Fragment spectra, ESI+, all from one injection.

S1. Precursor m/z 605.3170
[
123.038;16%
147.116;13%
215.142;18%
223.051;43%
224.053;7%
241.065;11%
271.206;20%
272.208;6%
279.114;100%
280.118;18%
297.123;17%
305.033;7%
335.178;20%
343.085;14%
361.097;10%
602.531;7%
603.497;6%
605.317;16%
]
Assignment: [M+H]+ of C33H50O6P2. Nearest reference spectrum Bis (2,4-di-tert-butylphenyl) pentaerythritol diphosphite, CC(C)(C)c1ccc(OP2OCC3(CO2)COP(Oc2ccc(C(C)(C)C)cc2C(C)(C)C)OC3)c(C(C)(C)C)c1; the fit is partial, so an isomer is as likely. It comes off at 12.5 min.
Peaks:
- 605.317 C33H51O6P2+ (precursor)
- 335.178 C19H28O3P+
- 279.114 C15H20O3P+
- 271.206 C19H27O+
- 223.051 C11H12O3P+
- 215.142 C15H19O+

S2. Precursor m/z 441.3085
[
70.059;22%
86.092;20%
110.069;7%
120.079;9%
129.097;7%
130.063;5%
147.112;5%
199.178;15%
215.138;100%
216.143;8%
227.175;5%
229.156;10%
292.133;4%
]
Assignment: Ion C22H41N4O5+, likely [M+H]+ of C22H40N4O5; structure open. Likely class: Polypeptides. (p = 0.96). It comes off at 4.0 min.
Candidates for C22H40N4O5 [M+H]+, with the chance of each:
- CCC(C)C(NC(=O)C(N)CC(C)C)C(=O)N1CCCC1C(=O)NC(C(=O)O)C(C)C (in silico): 0.05
- CC(C)CC(N)C(=O)NC(CC(C)C)C(=O)N1CCCC1C(=O)NC(C(=O)O)C(C)C (in silico): 0.04
- CCC(C)C(N)C(=O)NC(C(=O)N1CCCC1C(=O)NC(C(=O)O)C(C)C)C(C)CC (in silico): 0.03
- CCC(C)C(N)C(=O)NC(CC(C)C)C(=O)N1CCCC1C(=O)NC(C(=O)O)C(C)C (in silico): 0.03
- something else: 0.85
Peaks:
- 229.156 C14H19N3+•
- 227.175 C12H23N2O2+
- 215.138 C10H19N2O3+
- 147.112 C6H15N2O2+

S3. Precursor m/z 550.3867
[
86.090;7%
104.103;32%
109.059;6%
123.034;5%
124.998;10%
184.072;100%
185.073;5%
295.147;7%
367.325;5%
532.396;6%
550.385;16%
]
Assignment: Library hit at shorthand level: LPC 20:1 | C28H56NO7P | [M+H]+. It comes off at 8.6 min.
Peaks:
- 550.385 C28H57NO7P+ (precursor)
- 184.072 C5H15NO4P+

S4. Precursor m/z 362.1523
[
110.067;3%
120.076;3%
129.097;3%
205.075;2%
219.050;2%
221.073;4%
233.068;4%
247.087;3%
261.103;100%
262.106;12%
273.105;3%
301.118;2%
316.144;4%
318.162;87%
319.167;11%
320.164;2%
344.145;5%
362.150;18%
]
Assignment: C18H20FN3O4, seen as [M+H]+; assigned to Levofloxacin, CC1COc2c(N3CCN(C)CC3)c(F)cc3c(=O)c(C(=O)O)cn1c23. (p = 0.92). It comes off at 3.4 min.
Candidates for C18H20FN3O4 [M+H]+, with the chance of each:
- Levofloxacin, CC1COc2c(N3CCN(C)CC3)c(F)cc3c(=O)c(C(=O)O)cn1c23: 0.92
- something else: 0.08
Peaks:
- 362.150 C18H21FN3O4+ (precursor)
- 318.162 C17H21FN3O2+ loss of CO2
- 261.103 C14H14FN2O2+

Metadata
Species: Homo sapiens
MS platform: maXis
Study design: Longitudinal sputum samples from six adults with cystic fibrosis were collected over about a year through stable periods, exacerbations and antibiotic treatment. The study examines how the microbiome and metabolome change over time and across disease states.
Extract: ethyl acetate and methanol
Material: sputum
Clinical group: cystic fibrosis
Method: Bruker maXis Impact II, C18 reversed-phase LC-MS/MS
Study: Longitudinal CF Sputum Samples
Accession: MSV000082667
